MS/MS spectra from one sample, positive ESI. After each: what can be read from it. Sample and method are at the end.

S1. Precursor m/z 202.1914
86.0965 = 999 (C5H12N+) / 87.0998 = 74 / 89.1074 = 167 (C4H13N2+) / 100.0755 = 26 / 129.1462 = 16 / 131.1181 = 22 / 156.9747 = 124 / 174.9855 = 87 / 179.9907 = 342 / 184.1812 = 34
185.1647 = 381 (C10H21N2O+ (NH3 lost)) / 186.1678 = 24 / 198.0010 = 167 / 202.1915 = 659 (precursor)
Likely formula C10H23N3O ([M+H]+, ion C10H24N3O+). Class: Carboxylic acids and derivatives. Estimated probability 0.96. tR 6.0 min.

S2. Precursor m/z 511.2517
127.0866 = 999 (C6H11N2O+) / 155.0816 = 416 (C7H11N2O2+) / 169.0946 = 128 / 171.0758 = 90 (C7H11N2O3+) / 187.1075 = 400 (C8H15N2O3+) / 259.1970 = 56 / 268.1305 = 79 / 315.1860 = 89 / 325.1508 = 96 (C14H21N4O5+) / 357.1766 = 266 (C15H25N4O6+)
393.9178 = 59 / 493.2422 = 75 (C22H33N6O7+ (H2O lost)) / 511.2521 = 450 (precursor)
Likely formula C22H34N6O8 ([M+H]+, ion C22H35N6O8+). Class: Polypeptides. Estimated probability 0.98. tR 6.4 min.
Candidates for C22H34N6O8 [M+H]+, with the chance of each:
CC(NC(=O)C1CCCN1C(=O)CNC(=O)C1CC(O)CN1C(=O)C1CCCN1C(=O)CN)C(=O)O (44%)
other (56%)

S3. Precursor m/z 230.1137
90.0551 = 47 (C3H8NO2+) / 100.0758 = 40 (C5H10NO+) / 115.0867 = 42 (C5H11N2O+) / 127.0863 = 184 (C6H11N2O+) / 141.0663 = 24 (C6H9N2O2+ (C3H7NO2 lost)) / 155.0819 = 35 (C7H11N2O2+ (C2H5NO2 lost)) / 159.0757 = 34 (C6H11N2O3+ (C3H5NO lost)) / 173.0925 = 40 (C7H13N2O3+ (C2H3NO lost)) / 184.1082 = 213 (C8H14N3O2+ (CH2O2 lost)) / 212.1037 = 32 (C9H14N3O3+ (H2O lost))
230.1135 = 999 (precursor)
Composition C9H16N3O4+; not identified further. Estimated probability 1.00. tR 5.8 min.

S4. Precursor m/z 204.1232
84.0443 = 21 / 85.0285 = 999 (C4H5O2+) / 86.0318 = 71 / 130.0498 = 54 (C5H8NO3+ (C4H10O lost)) / 144.1017 = 25 / 145.0495 = 145 (C6H9O4+ (C3H9N lost)) / 170.0445 = 17 / 181.9877 = 19 / 185.7975 = 13 / 187.0969 = 14
188.0715 = 17 / 199.9987 = 18 / 204.1232 = 391 (precursor)
Composition C9H18NO4+; not identified further. Class: Carboxylic acids and derivatives. Estimated probability 1.00. tR 5.9 min.

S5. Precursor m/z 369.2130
127.0864 = 999 (C6H11N2O+) / 128.0906 = 63 / 133.0546 = 54 / 155.0812 = 618 (C7H11N2O2+) / 156.0850 = 70 / 215.1392 = 59 (C10H19N2O3+) / 252.1348 = 80 (C12H18N3O3+) / 322.9254 = 262
Likely formula C17H28N4O5 ([M+H]+, ion C17H29N4O5+). Class: Polypeptides. Estimated probability 1.00. tR 5.8 min.
Candidates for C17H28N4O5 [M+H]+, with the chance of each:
CC(C)C(NC(=O)C1CCCN1C(=O)C1CCCN1C(=O)CN)C(=O)O (in silico) (19%)
other (81%)

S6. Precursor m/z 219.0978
84.0447 = 79 (C4H6NO+) / 118.0863 = 190 (C5H12NO2+) / 130.0506 = 415 (C5H8NO3+ (C3H7NO2 lost)) / 148.0605 = 999 (C5H10NO4+ (C3H5NO lost)) / 149.0636 = 69 / 219.0966 = 72 (precursor)
Likely formula C8H14N2O5 ([M+H]+, ion C8H15N2O5+). Class: Carboxylic acids and derivatives. Estimated probability 0.97. tR 5.5 min.
Candidates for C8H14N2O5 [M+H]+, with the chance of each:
Alanine glutamate, CC(N)C(=O)NC(CCC(=O)O)C(=O)O (30%)
2-(ethylcarbamoylamino)pentanedioic acid, CCNC(=O)NC(CCC(=O)O)C(=O)O (18%)
2-(3-aminopropanoylamino)pentanedioic acid, NCCC(=O)NC(CCC(=O)O)C(=O)O (in silico) (5%)
other (47%)

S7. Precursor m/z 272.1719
112.0870 = 53 (C5H10N3+) / 116.0708 = 153 (C5H10NO2+) / 129.8931 = 34 / 157.1087 = 62 (C6H13N4O+) / 158.0923 = 47 (C6H12N3O2+) / 160.0319 = 33 / 175.1194 = 359 (C6H15N4O2+ (C5H7NO lost)) / 176.1217 = 50 / 213.1240 = 163 (C10H17N2O3+ (CH5N3 lost)) / 255.1455 = 169 (C11H19N4O3+ (NH3 lost))
272.1718 = 999 (precursor)
Likely formula C11H21N5O3 ([M+H]+, ion C11H22N5O3+). Class: Carboxylic acids and derivatives. Estimated probability 0.98. tR 6.6 min.
Candidates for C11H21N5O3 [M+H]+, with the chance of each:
NC(N)=NCCCC(N)C(=O)N1CCCC1C(=O)O (45%)
other (55%)

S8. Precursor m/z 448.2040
86.0965 = 999 (C5H12N+) / 87.1000 = 59 / 88.0394 = 27 / 106.0499 = 18 / 115.0502 = 14 / 143.1182 = 13 / 183.1134 = 15 / 186.0392 = 14 / 203.0663 = 98 (C7H11N2O5+) / 221.0772 = 120 (C7H13N2O6+)
228.1344 = 116 (C10H18N3O3+) / 229.1188 = 101 (C10H17N2O4+) / 343.1618 = 56 (C14H23N4O6+)
Likely formula C17H29N5O9 ([M+H]+, ion C17H30N5O9+). Class: Polypeptides. Estimated probability 1.00. tR 5.6 min.
Candidates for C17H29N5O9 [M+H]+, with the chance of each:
CC(C)CC(N)C(=O)NC(CC(N)=O)C(=O)NC(CC(=O)O)C(=O)NC(CO)C(=O)O (in silico) (5%)
CC(C)CC(NC(=O)CNC(=O)CN)C(=O)NC(CC(=O)O)C(=O)NC(CO)C(=O)O (in silico) (5%)
other (90%)

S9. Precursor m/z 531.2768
145.0611 = 163 (C5H9N2O3+) / 155.0827 = 34 / 171.0749 = 50 / 215.1392 = 999 (C10H19N2O3+) / 216.0988 = 54 (C8H14N3O4+) / 216.1431 = 127 / 299.1338 = 42 / 317.1472 = 72 / 367.1075 = 37
Likely formula C22H38N6O9 ([M+H]+, ion C22H39N6O9+). Class: Carboxylic acids and derivatives. Estimated probability 0.96. tR 5.4 min.

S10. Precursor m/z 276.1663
112.0872 = 71 (C5H10N3+) / 115.0864 = 56 (C5H11N2O+) / 175.1194 = 225 (C6H15N4O2+) / 219.9344 = 37 / 232.1399 = 40 (C8H18N5O3+ (C2H4O lost)) / 259.1409 = 139 (C10H19N4O4+ (NH3 lost)) / 276.1662 = 999 (precursor)
Likely formula C10H21N5O4 ([M+H]+, ion C10H22N5O4+). Estimated probability 0.95. tR 6.4 min.
Candidates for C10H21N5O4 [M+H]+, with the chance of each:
CC(O)C(N)C(=O)NC(CCCN=C(N)N)C(=O)O (27%)
Arginylthreonine, CC(O)C(NC(=O)C(N)CCCNC(=N)N)C(=O)O (7%)
other (66%)

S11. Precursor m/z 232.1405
80.8753 = 39 / 100.0507 = 55 (C3H6N3O+) / 112.0868 = 43 (C5H10N3+) / 116.0708 = 146 (C5H10NO2+) / 144.1318 = 37 / 158.0924 = 85 (C6H12N3O2+ (C2H6N2O lost)) / 172.1089 = 155 (C7H14N3O2+ (CH4N2O lost)) / 173.0920 = 196 (C7H13N2O3+ (CH5N3 lost)) / 173.9461 = 42 / 175.1193 = 80 (C6H15N4O2+ (C2H3NO lost))
215.1134 = 263 (C8H15N4O3+ (NH3 lost)) / 221.9435 = 46 / 232.1403 = 999 (precursor)
Likely formula C8H17N5O3 ([M+H]+, ion C8H18N5O3+). Class: Carboxylic acids and derivatives. Estimated probability 0.97. tR 6.5 min.
Candidates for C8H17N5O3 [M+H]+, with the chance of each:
Gly-Arg, N=C(N)NCCCC(NC(=O)CN)C(=O)O (44%)
Arginylglycine, N=C(N)NCCCC(N)C(=O)NCC(=O)O (5%)
other (51%)

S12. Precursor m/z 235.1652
84.0807 = 61 (C5H10N+) / 86.0965 = 433 (C5H12N+) / 89.1074 = 74 (C4H13N2+) / 103.1228 = 130 (C5H15N2+) / 116.0706 = 95 (C5H10NO2+) / 125.9148 = 55 / 126.0917 = 58 (C7H12NO+) / 130.0863 = 80 (C6H12NO2+) / 133.0644 = 74 / 133.0970 = 108 (C5H13N2O2+)
144.1017 = 75 (C7H14NO2+ (C3H9NO2 lost)) / 182.1178 = 835 (C10H16NO2+ (2 H2O + NH3 lost)) / 183.1206 = 125 / 192.9079 = 68 / 199.1441 = 962 (C10H19N2O2+ (2 H2O lost)) / 200.1282 = 999 (C10H18NO3+ (H2O + NH3 lost)) / 200.1466 = 178 / 201.1318 = 112 / 217.1549 = 470 (C10H21N2O3+ (H2O lost)) / 218.1379 = 122 (C10H20NO4+ (NH3 lost))
218.1571 = 93 / 235.1650 = 790 (precursor)
Likely formula C10H22N2O4 ([M+H]+, ion C10H23N2O4+). Estimated probability 0.96. tR 6.3 min.

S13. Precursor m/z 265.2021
83.0490 = 46 (C5H7O+) / 84.0809 = 688 (C5H10N+) / 102.9903 = 51 / 109.0763 = 78 (C6H9N2+) / 110.0966 = 270 (C7H12N+) / 117.0072 = 55 / 120.0810 = 93 (C8H10N+) / 136.0759 = 61 (C8H10NO+) / 137.1076 = 77 (C8H13N2+) / 151.0867 = 187 (C8H11N2O+)
153.1023 = 124 (C8H13N2O+) / 177.1020 = 869 (C10H13N2O+ (C4H12N2 lost)) / 178.1058 = 197 / 194.1286 = 487 (C10H16N3O+ (C4H9N lost)) / 196.1444 = 481 (C10H18N3O+ (C4H7N lost)) / 218.9828 = 83 / 224.2741 = 52 / 248.1758 = 999 (C14H22N3O+ (NH3 lost)) / 249.1791 = 94 / 265.2018 = 981 (precursor)
Best ion formula, uncertain: C14H25N4O+. Estimated probability 0.59. tR 6.6 min.

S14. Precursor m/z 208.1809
82.0653 = 17 / 84.0809 = 431 (C5H10N+) / 84.9598 = 618 / 85.0842 = 29 / 94.0651 = 266 (C6H8N+) / 96.0808 = 372 (C6H10N+) / 97.0841 = 17 / 102.9703 = 102 / 106.0652 = 15 / 110.0965 = 269 (C7H12N+ (C5H10N2 lost))
120.0808 = 751 (C8H10N+ (C4H12N2 lost)) / 120.9808 = 54 / 121.0842 = 129 / 122.0964 = 176 (C8H12N+ (C4H10N2 lost)) / 123.0997 = 17 / 125.9863 = 100 / 127.1227 = 66 (C7H15N2+ (C5H7N lost)) / 137.1073 = 173 (C8H13N2+ (C4H9N lost)) / 139.1230 = 632 (C8H15N2+ (C4H7N lost)) / 140.1266 = 90
143.9968 = 176 / 148.1123 = 62 (C10H14N+ (C2H8N2 lost)) / 149.0594 = 14 / 162.0075 = 30 / 174.1281 = 36 / 191.1543 = 620 (C12H19N2+ (NH3 lost)) / 192.1575 = 162 / 208.1809 = 999 (precursor)
Formula C12H21N3 ([M+H]+), rings plus double bonds: 4. No structure assigned. tR 6.2 min.

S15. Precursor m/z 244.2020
79.0622 = 13 / 84.0808 = 100 (C5H10N+) / 86.0965 = 64 (C5H12N+) / 89.1072 = 21 / 98.0967 = 14 / 110.0962 = 18 / 112.1123 = 215 (C7H14N+) / 114.0917 = 20 / 129.1384 = 105 (C7H17N2+) / 140.1073 = 142 (C8H14NO+)
152.1074 = 39 / 154.1228 = 75 (C9H16NO+ (C3H10N2O lost)) / 155.1173 = 19 / 157.1335 = 20 / 170.1176 = 22 / 183.1494 = 265 (C10H19N2O+ (C2H7NO lost)) / 184.1528 = 34 / 197.1647 = 61 (C11H21N2O+ (CH5NO lost)) / 208.1811 = 24 / 209.1650 = 143 (C12H21N2O+ (H2O + NH3 lost))
226.1917 = 999 (C12H24N3O+ (H2O lost)) / 227.1952 = 223 / 230.0681 = 19 / 244.2030 = 148 (precursor)
Likely formula C12H25N3O2 ([M+H]+, ion C12H26N3O2+). Estimated probability 0.76. tR 6.4 min.
Candidates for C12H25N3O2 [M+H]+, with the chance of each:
CC(=O)CCC(=O)NCCCCNCCCN (in silico) (16%)
other (84%)

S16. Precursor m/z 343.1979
89.0601 = 79 (C4H9O2+) / 127.0865 = 265 (C6H11N2O+) / 133.0853 = 73 (C6H13O3+) / 155.0815 = 204 (C7H11N2O2+) / 173.0916 = 76 (C7H13N2O3+) / 187.1076 = 999 (C8H15N2O3+) / 188.1110 = 54 / 203.8753 = 53 / 240.2326 = 349 / 244.1293 = 313 (C10H18N3O4+ (C5H9NO lost))
280.0022 = 48 / 283.9449 = 63 / 284.9486 = 53
Likely formula C15H26N4O5 ([M+H]+, ion C15H27N4O5+). Class: Polypeptides. Estimated probability 0.95. tR 5.4 min.
Candidates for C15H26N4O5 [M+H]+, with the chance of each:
CC(NC(=O)C1CCCN1C(=O)CNC(=O)C(N)C(C)C)C(=O)O (in silico) (22%)
other (78%)

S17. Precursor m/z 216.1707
86.0601 = 115 (C4H8NO+) / 94.0791 = 13 / 100.0755 = 121 (C5H10NO+) / 114.0914 = 59 (C6H12NO+) / 116.0705 = 999 (C5H10NO2+) / 131.1177 = 16 / 142.0354 = 19 / 170.0299 = 65 / 171.0322 = 22 / 188.1750 = 30
198.1594 = 21 / 199.1077 = 99 / 199.1440 = 63 (C10H19N2O2+ (NH3 lost)) / 216.1706 = 249 (precursor)
Likely formula C10H21N3O2 ([M+H]+, ion C10H22N3O2+). Estimated probability 0.81. tR 5.4 min.
Candidates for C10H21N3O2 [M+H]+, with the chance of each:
CC(=O)NCCCCNCCCNC=O (in silico) (14%)
N-[3-(3-acetamidopropylamino)propyl]acetamide, CC(=O)NCCCNCCCNC(C)=O (5%)
other (81%)

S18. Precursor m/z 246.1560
84.0808 = 144 (C5H10N+) / 112.0865 = 44 (C5H10N3+) / 114.0660 = 119 (C4H8N3O+) / 115.0863 = 42 (C5H11N2O+) / 116.0709 = 37 / 129.1023 = 138 (C6H13N2O+) / 130.0864 = 124 (C6H12NO2+) / 147.1128 = 180 (C6H15N2O2+ (C3H5N3O lost)) / 158.0926 = 107 (C6H12N3O2+ (C3H8N2O lost)) / 175.1189 = 255 (C6H15N4O2+ (C3H5NO lost))
186.1236 = 100 (C8H16N3O2+ (CH4N2O lost)) / 187.1078 = 65 (C8H15N2O3+ (CH5N3 lost)) / 229.1286 = 136 (C9H17N4O3+ (NH3 lost)) / 246.1561 = 999 (precursor)
Likely formula C9H19N5O3 ([M+H]+, ion C9H20N5O3+). Estimated probability 0.95. tR 6.5 min.
Candidates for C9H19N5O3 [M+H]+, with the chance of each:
alanylarginine, CC(N)C(=O)NC(CCCN=C(N)N)C(=O)O (22%)
Arginylalanine, CC(NC(=O)C(N)CCCNC(=N)N)C(=O)O (13%)
other (65%)

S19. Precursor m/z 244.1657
84.0809 = 999 (C5H10N+) / 85.0841 = 37 / 88.8806 = 19 / 101.1074 = 161 (C5H13N2+) / 116.0706 = 93 (C5H10NO2+) / 129.1027 = 141 (C6H13N2O+) / 147.1127 = 87 (C6H15N2O2+ (C5H7NO lost)) / 179.9903 = 25 / 209.1291 = 39 / 226.1559 = 36
227.1381 = 40 / 232.7932 = 27 / 244.1655 = 334 (precursor)
Composition C11H22N3O3+; not identified further. Estimated probability 1.00. tR 6.7 min.

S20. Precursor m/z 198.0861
95.0604 = 27 / 98.9162 = 20 / 100.0757 = 41 (C5H10NO+ (C3H2N2O2 lost)) / 106.0169 = 36 / 106.8519 = 18 / 106.9868 = 16 / 110.0713 = 999 (C5H8N3+ histidine immonium) / 111.0748 = 38 / 121.1007 = 19 / 123.0803 = 118
125.0399 = 19 / 134.0117 = 235 / 138.0524 = 103 / 152.0222 = 72 / 152.0820 = 349 (C7H10N3O+ (CH2O2 lost)) / 153.0637 = 35 / 153.0851 = 41 / 154.1431 = 16 / 156.0768 = 578 (C6H10N3O2+ (C2H2O lost)) / 157.0805 = 33
180.0768 = 75 (C8H10N3O2+ (H2O lost)) / 181.0594 = 67 / 198.0858 = 324 (precursor)
[M+H]+ of C8H11N3O3: N-Acetylhistidine, CC(=O)NC(Cc1cnc[nH]1)C(=O)O. Class: Carboxylic acids and derivatives. Estimated probability 0.90. tR 5.6 min.
Candidates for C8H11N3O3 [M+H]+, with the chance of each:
N-Acetylhistidine, CC(=O)NC(Cc1cnc[nH]1)C(=O)O (90%)
other (10%)

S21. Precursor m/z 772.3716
86.0225 = 22 / 86.0965 = 919 (C5H12N+) / 100.9210 = 28 / 124.0580 = 28 / 148.0604 = 63 (C5H10NO4+) / 171.1125 = 67 (C8H15N2O2+) / 173.0559 = 110 (C6H9N2O4+) / 183.1491 = 999 (C10H19N2O+) / 184.1521 = 119 / 185.0552 = 36
211.1440 = 636 (C11H19N2O2+) / 212.1465 = 43 / 227.1031 = 176 / 241.1180 = 27 / 245.0767 = 59 (C9H13N2O6+) / 261.1445 = 335 (C11H21N2O5+) / 286.1397 = 163 (C12H20N3O5+) / 292.1707 = 29 / 337.2900 = 35 / 340.1879 = 41
358.1974 = 926 / 359.2041 = 212 (C14H27N6O5+) / 387.1903 = 43 / 387.8541 = 37 / 415.1818 = 37 / 625.3191 = 55 / 772.3743 = 287 (precursor)
Likely formula C33H53N7O14 ([M+H]+, ion C33H54N7O14+). Class: Polypeptides. Estimated probability 0.92. tR 5.4 min.

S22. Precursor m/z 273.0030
76.0219 = 43 (C2H6NS+) / 100.9160 = 22 / 105.0002 = 28 / 122.0271 = 999 (C3H8NO2S+) / 123.0303 = 35 / 146.0567 = 23 / 151.9835 = 684 (C3H6NO2S2+) / 154.0002 = 24 / 273.0019 = 187 (precursor)
Likely formula C6H12N2O4S3 ([M+H]+, ion C6H13N2O4S3+). Class: Carboxylic acids and derivatives. Estimated probability 0.96. tR 6.1 min.
Candidates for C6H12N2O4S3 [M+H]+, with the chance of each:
Bis(2-amino-2-carboxyethyl)trisulfide, NC(CSSSCC(N)C(=O)O)C(=O)O (48%)
NC(CSSC(S)C(N)C(=O)O)C(=O)O (3%)
NC(CSSCC(N)(S)C(=O)O)C(=O)O (3%)
other (46%)

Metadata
Organism or sample type: Homo sapiens
Mass spectrometer: Q Exactive
Run details: method: HILIC positive DDA Q Exactive; clinical group: cystic fibrosis; material: sputum; extract: methanol, then water/methanol 4:1; treatment: tobramycin
Study: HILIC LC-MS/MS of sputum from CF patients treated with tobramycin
Tags: Cystic fibrosis, HILIC, Sputum
